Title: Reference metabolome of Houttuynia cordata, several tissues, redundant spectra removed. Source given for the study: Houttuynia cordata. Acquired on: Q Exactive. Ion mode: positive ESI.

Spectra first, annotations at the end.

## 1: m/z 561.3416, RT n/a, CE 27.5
Abundant (above 50% of base peak):
191.143 [C13H19O+]
Less abundant (15-50%):
105.070 [C8H9+] 119.086 [C9H11+] 131.085 [C10H11+] 133.101 [C10H13+] 173.132 [C13H17+]
Low abundance (below 15%):
69.034 [C4H5O+] 69.071 [C5H9+] 79.055 [C6H7+] 81.070 [C6H9+] 91.055 [C7H7+] 93.070 [C7H9+] 107.086 [C8H11+] 121.101 [C9H13+] 135.080 [C9H11O+] 143.085 [C11H11+] 145.101 [C11H13+] 147.117 [C11H15+] 149.132 [C11H17+] 158.109 [C12H14+•] 175.148 [C13H19+] 209.153 [C13H21O2+]
## 2: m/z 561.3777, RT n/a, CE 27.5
Abundant (above 50% of base peak):
67.055 [C5H7+] 81.070 [C6H9+] 91.055 [C7H7+] 543.367 [C33H51O6+ (loss of H2O)]
Less abundant (15-50%):
55.055 [C4H7+] 79.055 [C6H7+] 81.034 [C5H5O+] 93.070 [C7H9+] 95.086 [C7H11+] 105.070 [C8H9+] 107.086 [C8H11+] 109.101 [C8H13+] 117.070 [C9H9+] 119.086 [C9H11+] 129.070 [C10H9+] 131.085 [C10H11+] 133.101 [C10H13+] 145.101 [C11H13+] 147.117 [C11H15+] 259.205 [C18H27O+] 525.357 [C33H49O5+ (loss of 2 H2O)] 561.378 [C33H53O7+ (precursor)]
## 3: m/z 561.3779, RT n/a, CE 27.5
Abundant (above 50% of base peak):
67.055 [C5H7+] 81.070 [C6H9+] 91.055 [C7H7+] 105.070 [C8H9+] 543.367 [C33H51O6+ (loss of H2O)]
Less abundant (15-50%):
55.055 [C4H7+] 79.055 [C6H7+] 81.034 [C5H5O+] 83.086 [C6H11+] 93.070 [C7H9+] 95.086 [C7H11+] 107.086 [C8H11+] 109.101 [C8H13+] 119.086 [C9H11+] 131.085 [C10H11+] 133.101 [C10H13+] 145.101 [C11H13+] 147.117 [C11H15+] 157.101 [C12H13+] 259.205 [C18H27O+] 525.357 [C33H49O5+ (loss of 2 H2O)] 561.378 [C33H53O7+ (precursor)]
## 4: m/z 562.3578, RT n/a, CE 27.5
Abundant (above 50% of base peak):
81.034 [C5H5O+] 267.159 [C15H23O4+] 459.274 [C27H39O6+]
Less abundant (15-50%):
67.055 [C5H7+] 79.055 [C6H7+] 81.070 [C6H9+] 83.086 [C6H11+] 91.055 [C7H7+] 95.050 [C6H7O+] 105.070 [C8H9+] 119.086 [C9H11+] 193.122 [C12H17O2+] 211.133 [C12H19O3+] 285.169 477.284 [C27H41O7+ (loss of CH11NO3)]
Low abundance (below 15%):
55.055 [C4H7+] 85.029 [C4H5O2+] 93.070 [C7H9+] 129.070 [C10H9+] 147.117 [C11H15+] 175.112 [C12H15O+] 385.237
## 5: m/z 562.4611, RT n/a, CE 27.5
Abundant (above 50% of base peak):
105.070 [C8H9+] 492.383 [C33H50NO2+ (loss of C5H10)]
Low abundance (below 15%):
79.055 [C6H7+] 103.055 [C8H7+] 380.258 [C25H34NO2+] 493.390 562.461 [C38H60NO2+ (precursor)]
## 6: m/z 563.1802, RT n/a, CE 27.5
Abundant (above 50% of base peak):
563.180 [C23H25F2N8O7+ (precursor)]
Low abundance (below 15%):
120.081 [C8H10N+] 137.023 [C7H5O3+] 256.097 298.108 299.091 308.091 324.086 356.092 371.078 374.062 412.081 416.116 417.083 444.107 448.100 [C17H15FN7O7+] 485.147 503.159 [C21H21F2N8O5+ (loss of C2H4O2)] 531.154 [C22H21F2N8O6+ (loss of CH4O)] 535.186 [C22H25F2N8O6+ (loss of CO)] 545.171 [C23H23F2N8O6+ (loss of H2O)] 546.178 [C23H24F2N8O6+•]
## 7: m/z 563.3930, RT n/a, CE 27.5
Abundant (above 50% of base peak):
67.055 [C5H7+] 79.055 [C6H7+] 81.070 [C6H9+] 91.055 [C7H7+] 93.070 [C7H9+] 95.086 [C7H11+] 545.383 [C33H53O6+ (loss of H2O)]
Less abundant (15-50%):
55.055 [C4H7+] 81.034 [C5H5O+] 105.070 [C8H9+] 107.086 [C8H11+] 109.101 [C8H13+] 119.086 [C9H11+] 121.101 [C9H13+] 131.085 [C10H11+] 133.101 [C10H13+] 145.101 [C11H13+] 193.122 [C12H17O2+] 211.132 335.257 527.373 [C33H51O5+ (loss of 2 H2O)] 563.393 [C33H55O7+ (precursor)]
## 8: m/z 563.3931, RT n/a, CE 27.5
Abundant (above 50% of base peak):
67.055 [C5H7+] 79.055 [C6H7+] 81.070 [C6H9+] 93.070 [C7H9+] 95.086 [C7H11+] 545.383 [C33H53O6+ (loss of H2O)]
Less abundant (15-50%):
55.055 [C4H7+] 81.034 [C5H5O+] 83.086 [C6H11+] 91.055 [C7H7+] 105.070 [C8H9+] 107.086 [C8H11+] 109.101 [C8H13+] 119.086 [C9H11+] 121.101 [C9H13+] 131.085 [C10H11+] 133.101 [C10H13+] 193.122 [C12H17O2+] 211.133 [C12H19O3+] 335.258 [C21H35O3+] 527.373 [C33H51O5+ (loss of 2 H2O)] 563.394 [C33H55O7+ (precursor)]
## 9: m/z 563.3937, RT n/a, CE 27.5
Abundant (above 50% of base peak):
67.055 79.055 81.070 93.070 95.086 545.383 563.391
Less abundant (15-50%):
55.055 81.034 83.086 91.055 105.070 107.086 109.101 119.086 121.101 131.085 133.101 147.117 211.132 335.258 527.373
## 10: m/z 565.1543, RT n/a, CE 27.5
Abundant (above 50% of base peak):
295.060 [C17H11O5+] 307.060 [C18H11O5+] 325.070 [C18H13O6+] 337.070 [C19H13O6+] 379.081 397.091 [C21H17O8+] 457.113 [C23H21O10+] 469.113 [C24H21O10+ (loss of C2H8O4)] 529.133 [C26H25O12+ (loss of 2 H2O)]
Less abundant (15-50%):
121.028 [C7H5O2+] 321.076 [C19H13O5+] 349.070 391.081 409.091 427.103 [C22H19O9+] 445.113 [C22H21O10+] 451.102 [C24H19O9+] 481.114 [C25H21O10+ (loss of CH8O4)] 493.112 [C26H21O10+ (loss of H8O4)] 499.122 [C25H23O11+ (loss of CH6O3)] 511.123 [C26H23O11+ (loss of 3 H2O)] 547.144 [C26H27O13+ (loss of H2O)]
## 11: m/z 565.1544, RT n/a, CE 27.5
Abundant (above 50% of base peak):
295.060 [C17H11O5+] 325.070 [C18H13O6+] 379.081 409.091 427.102 [C22H19O9+] 511.123 [C26H23O11+ (loss of 3 H2O)]
Less abundant (15-50%):
121.029 [C7H5O2+] 307.060 [C18H11O5+] 321.075 [C19H13O5+] 333.075 335.091 [C20H15O5+] 337.070 [C19H13O6+] 349.070 351.086 [C20H15O6+] 361.070 363.086 391.080 445.110 481.113 [C25H21O10+ (loss of CH8O4)] 499.124 [C25H23O11+ (loss of CH6O3)] 529.133 [C26H25O12+ (loss of 2 H2O)] 547.144 [C26H27O13+ (loss of H2O)]
## 12: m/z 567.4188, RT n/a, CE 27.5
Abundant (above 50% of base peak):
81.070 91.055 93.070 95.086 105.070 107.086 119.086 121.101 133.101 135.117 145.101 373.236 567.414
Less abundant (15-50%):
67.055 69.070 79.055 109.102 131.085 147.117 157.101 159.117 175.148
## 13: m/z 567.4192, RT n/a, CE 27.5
Abundant (above 50% of base peak):
81.070 [C6H9+] 93.070 [C7H9+] 95.086 [C7H11+] 105.070 [C8H9+] 107.086 [C8H11+] 119.086 [C9H11+] 121.101 [C9H13+] 131.085 [C10H11+] 133.101 [C10H13+] 145.101 [C11H13+]
Less abundant (15-50%):
67.055 [C5H7+] 79.055 [C6H7+] 91.055 [C7H7+] 109.101 [C8H13+] 135.117 [C10H15+] 143.086 [C11H11+] 147.117 [C11H15+] 157.101 [C12H13+] 159.117 [C12H15+] 171.117 [C13H15+] 183.117 [C14H15+] 567.417 [C40H55O2+ (precursor)]
## 14: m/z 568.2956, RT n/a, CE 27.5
Abundant (above 50% of base peak):
209.153 [C13H21O2+]
Less abundant (15-50%):
83.050 [C5H7O+] 85.029 [C4H5O2+] 109.065 [C7H9O+] 109.101 [C8H13+] 133.101 [C10H13+] 145.049 [C6H9O4+] 151.112 [C10H15O+] 167.143 [C11H19O+] 173.132 [C13H17+] 191.143 [C13H19O+] 227.164 [C13H23O3+]
Low abundance (below 15%):
55.055 [C4H7+] 70.066 81.070 [C6H9+] 83.086 [C6H11+] 97.029 [C5H5O2+] 97.065 [C6H9O+] 107.086 [C8H11+] 121.101 [C9H13+] 127.039 [C6H7O3+] 147.117 [C11H15+]
## 15: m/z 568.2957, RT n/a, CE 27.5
Abundant (above 50% of base peak):
133.101 [C10H13+] 173.132 [C13H17+] 191.143 [C13H19O+] 209.153 [C13H21O2+] 227.164 [C13H23O3+]
Less abundant (15-50%):
81.070 [C6H9+] 83.050 [C5H7O+] 85.029 [C4H5O2+] 93.070 [C7H9+] 95.050 [C6H7O+] 105.070 [C8H9+] 107.086 [C8H11+] 109.065 [C7H9O+] 109.101 [C8H13+] 119.086 [C9H11+] 121.101 [C9H13+] 131.086 [C10H11+] 135.117 [C10H15+] 147.116 [C11H15+] 149.133 [C11H17+] 153.091 [C9H13O2+] 175.148 [C13H19+]
## 16: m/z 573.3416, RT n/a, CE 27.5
Abundant (above 50% of base peak):
291.195 [C18H27O3+] 573.341 [C33H49O8+ (precursor)]
Less abundant (15-50%):
55.055 [C4H7+] 67.055 [C5H7+] 69.071 [C5H9+] 79.055 [C6H7+] 81.070 [C6H9+] 91.055 [C7H7+] 93.070 [C7H9+] 95.086 [C7H11+] 105.070 [C8H9+] 107.086 [C8H11+] 223.133 [C13H19O3+] 273.185 [C18H25O2+]
Low abundance (below 15%):
83.050 [C5H7O+] 83.086 [C6H11+] 95.050 [C6H7O+] 97.029 [C5H5O2+] 107.049 [C7H7O+] 119.086 [C9H11+] 145.101 [C11H13+] 163.112 [C11H15O+]
## 17: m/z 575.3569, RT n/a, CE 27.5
Abundant (above 50% of base peak):
67.055 [C5H7+] 79.055 [C6H7+] 81.070 [C6H9+] 91.055 [C7H7+] 93.070 [C7H9+] 291.195 [C18H27O3+] 557.347 [C33H49O7+ (loss of H2O)] 575.357 [C33H51O8+ (precursor)]
Less abundant (15-50%):
55.055 [C4H7+] 69.071 [C5H9+] 81.034 [C5H5O+] 83.086 [C6H11+] 95.050 [C6H7O+] 95.086 [C7H11+] 97.102 [C7H13+] 105.070 [C8H9+] 107.086 [C8H11+] 119.086 [C9H11+] 193.122 [C12H17O2+] 211.133 [C12H19O3+] 267.159 [C15H23O4+] 273.184 [C18H25O2+]
## 18: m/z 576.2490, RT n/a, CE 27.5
Abundant (above 50% of base peak):
85.029 [C4H5O2+] 103.039 [C4H7O3+] 127.039 [C6H7O3+] 163.060 [C6H11O5+]
Less abundant (15-50%):
97.029 [C5H5O2+] 99.044 [C5H7O2+] 109.029 [C6H5O2+] 145.049 [C6H9O4+] 307.102 [C12H19O9+]
Low abundance (below 15%):
53.039 69.034 [C4H5O+] 71.050 73.029 81.034 [C5H5O+] 123.044 [C7H7O2+] 135.044 163.040 [C9H7O3+] 187.060 [C8H11O5+] 205.071 [C8H13O6+] 271.081 [C12H15O7+] 289.092 [C12H17O8+] 433.132
## 19: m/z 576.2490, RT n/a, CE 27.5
Abundant (above 50% of base peak):
85.029 [C4H5O2+] 103.039 [C4H7O3+] 127.039 [C6H7O3+] 163.060 [C6H11O5+]
Less abundant (15-50%):
97.029 [C5H5O2+] 99.044 [C5H7O2+] 109.029 [C6H5O2+] 145.049 [C6H9O4+] 307.102 [C12H19O9+]
Low abundance (below 15%):
53.039 69.034 [C4H5O+] 71.050 73.029 81.034 [C5H5O+] 123.044 [C7H7O2+] 135.044 163.040 [C9H7O3+] 187.060 [C8H11O5+] 205.071 [C8H13O6+] 271.081 [C12H15O7+] 289.092 [C12H17O8+] 433.132
## 20: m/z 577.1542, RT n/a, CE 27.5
Abundant (above 50% of base peak):
295.060 [C17H11O5+] 307.060 [C18H11O5+] 325.070 [C18H13O6+] 391.081 409.091 [C22H17O8+] 457.112 [C23H21O10+] 481.112 [C25H21O10+ (loss of C2H8O4)] 541.134 [C27H25O12+ (loss of 2 H2O)]
Less abundant (15-50%):
121.028 [C7H5O2+] 309.074 321.075 [C19H13O5+] 335.091 [C20H15O5+] 337.070 [C19H13O6+] 349.070 [C20H13O6+] 379.081 [C21H15O7+] 427.101 [C22H19O9+] 439.102 [C23H19O9+] 493.112 [C26H21O10+ (loss of CH8O4)] 505.112 [C27H21O10+ (loss of H8O4)] 511.123 [C26H23O11+ (loss of CH6O3)] 523.122 559.143
## 21: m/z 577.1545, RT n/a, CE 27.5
Abundant (above 50% of base peak):
295.060 [C17H11O5+] 307.060 [C18H11O5+] 325.070 [C18H13O6+] 439.102 [C23H19O9+] 457.112 [C23H21O10+] 541.134 [C27H25O12+ (loss of 2 H2O)]
Less abundant (15-50%):
121.028 [C7H5O2+] 127.039 309.075 321.075 [C19H13O5+] 335.091 [C20H15O5+] 337.070 [C19H13O6+] 349.070 [C20H13O6+] 353.065 379.080 391.081 409.091 [C22H17O8+] 421.091 427.102 [C22H19O9+] 481.112 [C25H21O10+ (loss of C2H8O4)] 523.123 [C27H23O11+ (loss of 3 H2O)] 559.144 [C27H27O13+ (loss of H2O)]
## 22: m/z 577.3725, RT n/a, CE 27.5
Abundant (above 50% of base peak):
67.055 [C5H7+] 81.070 [C6H9+] 93.070 [C7H9+] 95.086 [C7H11+] 541.352 [C33H49O6+ (loss of 2 H2O)] 559.363 [C33H51O7+ (loss of H2O)]
Less abundant (15-50%):
55.055 [C4H7+] 79.055 [C6H7+] 83.086 [C6H11+] 91.054 [C7H7+] 105.070 [C8H9+] 107.086 [C8H11+] 109.101 [C8H13+] 119.085 [C9H11+] 131.086 [C10H11+] 133.101 [C10H13+] 299.148 [C15H23O6+] 335.258 [C21H35O3+] 361.310 [C24H41O2+] 389.307 [C25H41O3+] 467.314 [C30H43O4+] 577.372 [C33H53O8+ (precursor)]
## 23: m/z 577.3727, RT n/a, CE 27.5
Abundant (above 50% of base peak):
67.055 [C5H7+] 79.055 [C6H7+] 81.070 [C6H9+] 91.055 [C7H7+] 93.070 [C7H9+] 95.086 [C7H11+] 541.351 [C33H49O6+ (loss of 2 H2O)] 559.362 [C33H51O7+ (loss of H2O)]
Less abundant (15-50%):
55.055 [C4H7+] 69.071 [C5H9+] 97.101 [C7H13+] 105.070 [C8H9+] 107.086 [C8H11+] 109.101 [C8H13+] 119.086 [C9H11+] 121.101 [C9H13+] 133.101 [C10H13+] 145.101 [C11H13+] 261.221 [C18H29O+] 299.149 [C15H23O6+] 335.258 [C21H35O3+] 577.376 [C33H53O8+ (precursor)]
## 24: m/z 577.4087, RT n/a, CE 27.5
Abundant (above 50% of base peak):
67.055 [C5H7+] 79.055 [C6H7+] 81.070 [C6H9+] 91.055 [C7H7+] 93.070 [C7H9+] 95.086 [C7H11+] 105.070 [C8H9+] 527.372 [C33H51O5+ (loss of CH6O2)] 545.383 [C33H53O6+ (loss of CH4O)]
Less abundant (15-50%):
55.055 [C4H7+] 69.071 [C5H9+] 81.034 [C5H5O+] 107.086 [C8H11+] 109.101 [C8H13+] 117.070 [C9H9+] 119.086 [C9H11+] 121.101 [C9H13+] 131.085 [C10H11+] 133.101 [C10H13+] 145.101 [C11H13+] 147.116 [C11H15+] 267.158
## 25: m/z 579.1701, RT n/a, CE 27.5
Abundant (above 50% of base peak):
71.050 [C4H7O+] 85.029 [C4H5O2+] 287.054 [C15H11O6+]
Less abundant (15-50%):
129.055 [C6H9O3+] 433.113 [C21H21O10+]
Low abundance (below 15%):
57.034 [C3H5O+] 69.034 70.011 73.029 [C3H5O2+] 83.050 [C5H7O+] 99.044 111.044 [C6H7O2+] 117.055 121.028 [C7H5O2+] 137.023 147.065 [C6H11O4+] 163.060 299.055 329.065 353.065 397.091 415.101

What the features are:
1 (561.3416): Ion formula C32H49O8+; adduct and structure open.
2 (561.3777): Ion formula C33H53O7+; adduct and structure open.
3 (561.3779): Ion formula C33H53O7+; adduct and structure open. Estimated probability 0.93.
4 (562.3578): C28H52NO10+; most likely C28H48O10 as [M+NH4]+. No structure assigned. Estimated probability 0.98.
5 (562.4611): Ion formula probably C38H60NO2+. Estimated probability 0.51.
6 (563.1802): Formula only (level 4): C23H24F2N8O7, [M+H]+.
7 (563.3930): Ion formula C33H55O7+; adduct and structure open.
8 (563.3931): Ion formula C33H55O7+; adduct and structure open. Estimated probability 0.96.
9 (563.3937): Unassigned.
10 (565.1543): Isoschaftoside, O=c1cc(-c2ccc(O)cc2)oc2c(C3OC(CO)C(O)C(O)C3O)c(O)c(C3OCC(O)C(O)C3O)c(O)c12 or a close isomer (C26H28O14, [M+H]+). Class: Flavonoids. Estimated probability 0.94.
Chance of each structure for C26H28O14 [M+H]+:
- Isoschaftoside, O=c1cc(-c2ccc(O)cc2)oc2c(C3OC(CO)C(O)C(O)C3O)c(O)c(C3OCC(O)C(O)C3O)c(O)c12, p=0.18
- Schaftoside, O=c1cc(-c2ccc(O)cc2)oc2c(C3OCC(O)C(O)C3O)c(O)c(C3OC(CO)C(O)C(O)C3O)c(O)c12, p=0.15
- not listed, p=0.67
11 (565.1544): Putatively Isoschaftoside (C26H28O14, [M+H]+): O=c1cc(-c2ccc(O)cc2)oc2c(C3OC(CO)C(O)C(O)C3O)c(O)c(C3OCC(O)C(O)C3O)c(O)c12 Could also be Schaftoside (O=c1cc(-c2ccc(O)cc2)oc2c(C3OCC(O)C(O)C3O)c(O)c(C3OC(CO)C(O)C(O)C3O)c(O)c12). (Phenylpropanoids and polyketides / Flavonoids)
12 (567.4188): Unknown.
13 (567.4192): C40H55O2+; most likely C40H54O2 as [M+H]+. No structure assigned. Class: Prenol lipids. Estimated probability 0.85.
Chance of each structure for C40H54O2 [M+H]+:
- Diatoxanthin, CC(C#CC1=C(C)CC(O)CC1(C)C)=CC=CC(C)=CC=CC=C(C)C=CC=C(C)C=CC1=C(C)CC(O)CC1(C)C, p=0.11
- not listed, p=0.89
14 (568.2956): C25H46NO13+; most likely C25H42O13 as [M+NH4]+. No structure assigned.
15 (568.2957): C25H46NO13+; most likely C25H42O13 as [M+NH4]+. No structure assigned. Estimated probability 0.98.
16 (573.3416): Formula only (level 4): C33H48O8, [M+H]+.
17 (575.3569): Ion formula C33H51O8+; adduct and structure open.
18 (576.2490): C22H42NO16+; most likely C22H38O16 as [M+NH4]+. No structure assigned.
19 (576.2490): C22H42NO16+; most likely C22H38O16 as [M+NH4]+. No structure assigned.
20 (577.1542): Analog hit: Vicenin 2 | O=c1cc(-c2ccc(O)cc2)oc2c(C3OC(CO)C(O)C(O)C3O)c(O)c(C3OC(CO)C(O)C(O)C3O)c(O)c12 | [M+H]+ | delta -18.0106 | -H2O. (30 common, 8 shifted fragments) Ion formula C27H29O14+. Suggests water lost: an anhydro form, or an in-source dehydration ion of the same compound. The formula is firmer than the structure.
21 (577.1545): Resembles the [M+H]+ spectrum of Vicenin 2 (O=c1cc(-c2ccc(O)cc2)oc2c(C3OC(CO)C(O)C(O)C3O)c(O)c(C3OC(CO)C(O)C(O)C3O)c(O)c12, m/z 595.1657); the precursor differs by -H2O. 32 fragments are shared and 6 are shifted. Ion formula C27H29O14+. Most simply water lost: an anhydro form, or an in-source dehydration ion of the same compound, position undetermined. The formula is firmer than the structure.
22 (577.3725): Ion formula C33H53O8+; adduct and structure open. Estimated probability 0.93.
23 (577.3727): Ion formula C33H53O8+; adduct and structure open.
24 (577.4087): C34H57O7+; most likely C34H56O7 as [M+H]+. No structure assigned.
25 (579.1701): Formula C27H30O14, ion [M+H]+. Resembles Kaempferitrin (CC1OC(Oc2cc(O)c3c(=O)c(OC4OC(C)C(O)C(O)C4O)c(-c4ccc(O)cc4)oc3c2)C(O)C(O)C1O) but not peak for peak; possibly an isomer. (Phenylpropanoids and polyketides > Flavonoids)
